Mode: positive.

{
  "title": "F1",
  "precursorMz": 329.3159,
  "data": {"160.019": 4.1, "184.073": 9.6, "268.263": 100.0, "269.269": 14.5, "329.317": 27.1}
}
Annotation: Unknown. RT 7.7 min.

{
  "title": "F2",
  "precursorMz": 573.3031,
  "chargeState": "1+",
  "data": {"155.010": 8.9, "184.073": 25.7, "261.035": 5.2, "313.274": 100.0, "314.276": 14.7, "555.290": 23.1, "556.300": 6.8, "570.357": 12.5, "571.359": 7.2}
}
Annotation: [M+H]+ of LPI 16:0, C25H49O12P. Estimated probability 0.90. RT 8.5 min.
Peaks:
- 555.290 = C25H48O11P+ (H2O lost)
- 313.274 = C19H37O3+
- 261.035 = C6H14O9P+
- 184.073 = C9H12O4+•
- 155.010 = C3H8O5P+

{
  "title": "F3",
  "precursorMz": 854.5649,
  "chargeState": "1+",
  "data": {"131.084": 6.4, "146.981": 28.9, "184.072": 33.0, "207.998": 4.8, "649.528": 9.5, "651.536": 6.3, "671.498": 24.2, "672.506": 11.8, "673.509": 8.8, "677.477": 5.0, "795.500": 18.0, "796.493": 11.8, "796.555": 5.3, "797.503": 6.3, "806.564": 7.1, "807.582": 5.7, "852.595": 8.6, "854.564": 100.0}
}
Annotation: Ion formula C48H82NNaO8P+; adduct and structure open. Estimated probability 0.97. RT 11.3 min.
Peaks:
- 854.564 = C48H82NNaO8P+ (precursor)
- 797.503 = C45H75NaO8P+ (C3H7N lost)
- 651.536 = C43H71O4+
- 207.998 = C3H8NNaO6P+
- 146.981 = C2H5NaO4P+

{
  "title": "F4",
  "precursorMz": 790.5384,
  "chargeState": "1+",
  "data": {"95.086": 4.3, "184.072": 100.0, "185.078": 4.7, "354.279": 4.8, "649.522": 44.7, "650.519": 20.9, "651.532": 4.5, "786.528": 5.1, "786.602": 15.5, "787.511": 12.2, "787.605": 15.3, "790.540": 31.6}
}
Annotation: Ion formula C45H77NO8P+; adduct and structure open. Likely class: Glycerophospholipids. Estimated probability 1.00. RT 8.6 min.
Peaks:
- 790.540 = C45H77NO8P+ (precursor)
- 651.532 = C43H71O4+
- 649.522 = C43H69O4+
- 184.072 = C5H15NO4P+
- 95.086 = C7H11+

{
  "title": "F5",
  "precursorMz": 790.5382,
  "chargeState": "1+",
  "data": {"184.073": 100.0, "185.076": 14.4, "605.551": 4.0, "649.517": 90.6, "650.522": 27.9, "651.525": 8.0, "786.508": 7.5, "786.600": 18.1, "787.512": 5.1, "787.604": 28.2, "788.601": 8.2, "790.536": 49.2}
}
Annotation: Ion formula C45H77NO8P+; adduct and structure open. Estimated probability 1.00. RT 9.0 min.
Peaks:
- 790.536 = C45H77NO8P+ (precursor)
- 649.517 = C43H69O4+
- 605.551 = C39H73O4+
- 184.073 = C5H15NO4P+

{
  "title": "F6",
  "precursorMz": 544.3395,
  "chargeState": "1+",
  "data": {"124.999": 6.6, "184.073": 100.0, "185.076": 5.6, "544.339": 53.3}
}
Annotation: C28H51NO7P+; most likely C28H50NO7P as [M+H]+. No structure assigned. Estimated probability 0.97. RT 8.1 min.
Peaks:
- 544.339 = C28H51NO7P+ (precursor)
- 184.073 = C5H15NO4P+
- 124.999 = C2H6O4P+

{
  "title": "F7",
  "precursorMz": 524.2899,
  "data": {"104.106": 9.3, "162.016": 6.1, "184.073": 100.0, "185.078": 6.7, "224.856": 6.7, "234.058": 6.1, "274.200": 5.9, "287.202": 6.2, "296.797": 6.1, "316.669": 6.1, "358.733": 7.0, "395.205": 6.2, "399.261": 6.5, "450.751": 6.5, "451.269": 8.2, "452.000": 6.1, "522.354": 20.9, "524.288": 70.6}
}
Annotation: Not annotated. RT 8.9 min.

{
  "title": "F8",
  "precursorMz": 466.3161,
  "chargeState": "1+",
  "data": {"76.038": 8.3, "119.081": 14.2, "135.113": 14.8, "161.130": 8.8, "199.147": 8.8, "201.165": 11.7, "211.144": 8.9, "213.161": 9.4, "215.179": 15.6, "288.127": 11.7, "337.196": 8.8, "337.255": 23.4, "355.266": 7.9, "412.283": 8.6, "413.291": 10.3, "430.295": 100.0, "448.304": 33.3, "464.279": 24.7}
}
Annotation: Ion formula C26H44NO6+; adduct and structure open. Likely class: Steroids and steroid derivatives. Estimated probability 1.00. RT 5.9 min.
Peaks:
- 448.304 = C26H42NO5+ (H2O lost)
- 430.295 = C26H40NO4+ (2 H2O lost)
- 413.291 = C23H41O6+ (C3H3N lost)
- 412.283 = C26H38NO3+ (3 H2O lost)
- 215.179 = C16H23+
- 199.147 = C15H19+

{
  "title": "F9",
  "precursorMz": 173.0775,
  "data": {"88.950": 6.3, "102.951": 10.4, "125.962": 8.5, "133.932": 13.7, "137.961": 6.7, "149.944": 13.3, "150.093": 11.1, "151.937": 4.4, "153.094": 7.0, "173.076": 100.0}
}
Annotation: Not annotated. RT 9.2 min.

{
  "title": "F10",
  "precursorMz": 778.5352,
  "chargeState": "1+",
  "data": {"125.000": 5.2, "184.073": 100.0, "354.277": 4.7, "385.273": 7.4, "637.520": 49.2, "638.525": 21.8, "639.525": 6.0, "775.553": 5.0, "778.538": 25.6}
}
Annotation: Ion formula C44H77NO8P+; adduct and structure open. Estimated probability 0.99. RT 11.5 min.
Peaks:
- 778.538 = C44H77NO8P+ (precursor)
- 637.520 = C42H69O4+
- 184.073 = C5H15NO4P+
- 125.000 = C2H6O4P+

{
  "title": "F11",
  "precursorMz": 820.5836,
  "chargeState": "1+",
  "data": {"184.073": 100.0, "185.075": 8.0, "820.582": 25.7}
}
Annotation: Ion formula C47H83NO8P+; adduct and structure open. Estimated probability 0.99. RT 12.0 min.
Peaks:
- 820.582 = C47H83NO8P+ (precursor)
- 184.073 = C5H15NO4P+

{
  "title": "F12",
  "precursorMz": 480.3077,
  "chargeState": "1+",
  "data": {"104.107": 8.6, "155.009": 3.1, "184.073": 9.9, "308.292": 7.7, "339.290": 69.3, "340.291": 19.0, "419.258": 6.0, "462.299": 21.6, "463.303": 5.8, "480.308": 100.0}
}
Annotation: Ion formula C23H47NO7P+; adduct and structure open. Estimated probability 1.00. RT 8.6 min.
Peaks:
- 480.308 = C23H47NO7P+ (precursor)
- 462.299 = C23H45NO6P+ (H2O lost)
- 339.290 = C21H39O3+
- 308.292 = C20H38NO+
- 184.073 = C5H15NO4P+
- 104.107 = C5H14NO+

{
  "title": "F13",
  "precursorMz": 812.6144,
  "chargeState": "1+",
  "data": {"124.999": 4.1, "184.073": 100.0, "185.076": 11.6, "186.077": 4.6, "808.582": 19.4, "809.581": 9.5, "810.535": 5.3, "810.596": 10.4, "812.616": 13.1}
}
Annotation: [M+H]+ of PC 38:3, C46H86NO8P (rule-based lipid annotation). RT 11.6 min.
Peaks:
- 812.616 = C46H87NO8P+ (precursor)
- 184.073 = C5H15NO4P+
- 124.999 = C2H6O4P+

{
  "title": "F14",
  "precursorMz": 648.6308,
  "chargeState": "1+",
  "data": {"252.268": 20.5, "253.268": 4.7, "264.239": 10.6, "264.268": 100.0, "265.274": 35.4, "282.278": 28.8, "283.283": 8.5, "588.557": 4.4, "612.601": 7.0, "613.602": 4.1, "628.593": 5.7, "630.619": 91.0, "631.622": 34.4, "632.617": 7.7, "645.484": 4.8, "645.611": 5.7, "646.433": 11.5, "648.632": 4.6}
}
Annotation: Level 3: Cer 18:1;O2/24:1 | C42H81NO3 | [M+H]+. Double-bond positions are not determined. RT 12.8 min.
Peaks:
- 648.632 = C42H82NO3+ (precursor)
- 630.619 = C42H80NO2+ (H2O lost)
- 282.278 = C18H36NO+
- 264.268 = C18H34N+
- 252.268 = C17H34N+

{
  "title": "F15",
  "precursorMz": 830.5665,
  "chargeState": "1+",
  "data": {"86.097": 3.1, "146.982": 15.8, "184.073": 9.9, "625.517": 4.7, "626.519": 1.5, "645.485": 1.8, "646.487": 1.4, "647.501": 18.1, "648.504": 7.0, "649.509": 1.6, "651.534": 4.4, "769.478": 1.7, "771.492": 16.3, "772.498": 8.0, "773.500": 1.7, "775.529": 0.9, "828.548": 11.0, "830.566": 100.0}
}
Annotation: [M+Na]+ of PC 38:5, C46H82NO8P. Estimated probability 0.93. RT 11.9 min.
Peaks:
- 830.566 = C46H82NNaO8P+ (precursor)
- 775.529 = C45H76O8P+ (CH6NNa lost)
- 771.492 = C43H73NaO8P+ (C3H9N lost)
- 146.982 = C2H5NaO4P+
- 86.097 = C5H12N+

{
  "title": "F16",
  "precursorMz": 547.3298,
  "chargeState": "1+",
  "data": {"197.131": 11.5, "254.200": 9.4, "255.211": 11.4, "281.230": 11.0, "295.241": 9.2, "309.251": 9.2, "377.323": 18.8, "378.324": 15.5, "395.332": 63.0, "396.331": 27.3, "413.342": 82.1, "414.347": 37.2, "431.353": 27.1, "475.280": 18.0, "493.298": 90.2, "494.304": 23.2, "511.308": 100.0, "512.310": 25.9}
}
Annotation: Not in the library, but it fragments like a known compound (CC(CCCC(C)(O)COS(=O)(=O)O)C1CCC2C3C(O)CC4CC(O)CCC4(C)C3CC(O)C12C) offset by +14.0157 = +CH2. Likely C28H50O8S, observed as [M+H]+. The scaffold is a hypothesis. RT 7.0 min.
Peaks:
- 511.308 = C28H47O6S+ (2 H2O lost)
- 493.298 = C28H45O5S+ (3 H2O lost)
- 431.353 = C25H51O3S+
- 413.342 = C25H49O2S+
- 395.332 = C25H47OS+
- 295.241 = C22H31+
- 281.230 = C18H33S+
- 255.211 = C19H27+

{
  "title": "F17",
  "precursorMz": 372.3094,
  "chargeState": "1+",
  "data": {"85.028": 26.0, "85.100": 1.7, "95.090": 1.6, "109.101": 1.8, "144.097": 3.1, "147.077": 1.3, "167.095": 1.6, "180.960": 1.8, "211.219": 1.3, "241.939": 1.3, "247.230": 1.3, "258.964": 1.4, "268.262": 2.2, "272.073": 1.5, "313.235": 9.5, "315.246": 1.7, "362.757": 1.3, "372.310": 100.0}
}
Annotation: Ion formula C21H42NO4+; adduct and structure open. Likely class: Fatty Acyls. Estimated probability 0.99. RT 8.0 min.
Peaks:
- 372.310 = C21H42NO4+ (precursor)
- 313.235 = C18H33O4+ (C3H9N lost)
- 268.262 = C17H34NO+
- 109.101 = C8H13+
- 85.028 = C4H5O2+

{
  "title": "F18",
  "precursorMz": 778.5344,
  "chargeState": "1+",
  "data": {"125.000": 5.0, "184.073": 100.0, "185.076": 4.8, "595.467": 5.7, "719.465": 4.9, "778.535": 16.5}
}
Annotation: [M+H]+ of PC 36:6, C44H76NO8P. Estimated probability 0.98. RT 10.3 min.
Peaks:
- 778.535 = C44H77NO8P+ (precursor)
- 719.465 = C41H68O8P+ (C3H9N lost)
- 595.467 = C32H68O7P+
- 184.073 = C5H15NO4P+
- 125.000 = C2H6O4P+

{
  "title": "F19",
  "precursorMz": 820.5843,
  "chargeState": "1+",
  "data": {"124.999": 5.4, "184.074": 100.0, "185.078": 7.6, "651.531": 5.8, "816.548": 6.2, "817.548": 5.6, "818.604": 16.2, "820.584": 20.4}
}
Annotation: Ion formula C47H83NO8P+; adduct and structure open. Estimated probability 0.97. RT 12.6 min.
Peaks:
- 820.584 = C47H83NO8P+ (precursor)
- 184.074 = C5H15NO4P+
- 124.999 = C2H6O4P+

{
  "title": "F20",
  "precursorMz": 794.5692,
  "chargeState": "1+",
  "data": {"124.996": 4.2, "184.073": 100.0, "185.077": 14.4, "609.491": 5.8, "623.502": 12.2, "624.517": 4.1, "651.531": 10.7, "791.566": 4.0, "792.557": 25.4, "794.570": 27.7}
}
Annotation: Ion formula C45H81NO8P+; adduct and structure open. Estimated probability 0.99. RT 11.5 min.
Peaks:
- 794.570 = C45H81NO8P+ (precursor)
- 184.073 = C5H15NO4P+

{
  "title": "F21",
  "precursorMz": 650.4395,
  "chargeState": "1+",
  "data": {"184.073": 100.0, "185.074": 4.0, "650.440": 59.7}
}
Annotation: Ion formula C33H65NO9P+; adduct and structure open. Estimated probability 1.00. RT 9.7 min.
Peaks:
- 650.440 = C33H65NO9P+ (precursor)
- 184.073 = C5H15NO4P+

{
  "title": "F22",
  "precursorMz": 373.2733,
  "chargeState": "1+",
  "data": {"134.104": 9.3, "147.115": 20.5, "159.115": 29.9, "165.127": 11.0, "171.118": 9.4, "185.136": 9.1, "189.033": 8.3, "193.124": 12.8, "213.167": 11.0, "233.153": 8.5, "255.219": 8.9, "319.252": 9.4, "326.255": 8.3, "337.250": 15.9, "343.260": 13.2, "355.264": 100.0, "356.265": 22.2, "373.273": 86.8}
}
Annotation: Ion formula C24H37O3+; adduct and structure open. Estimated probability 0.99. RT 6.5 min.
Peaks:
- 373.273 = C24H37O3+ (precursor)
- 355.264 = C24H35O2+ (H2O lost)
- 343.260 = C23H35O2+ (CH2O lost)
- 337.250 = C24H33O+ (2 H2O lost)
- 233.153 = C15H21O2+
- 165.127 = C11H17O+

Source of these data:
Sample origin: Mus musculus
Acquired on: maXis
Preparation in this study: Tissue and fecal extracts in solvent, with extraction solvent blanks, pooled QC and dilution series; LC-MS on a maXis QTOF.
Study: CalTech murine model autism study
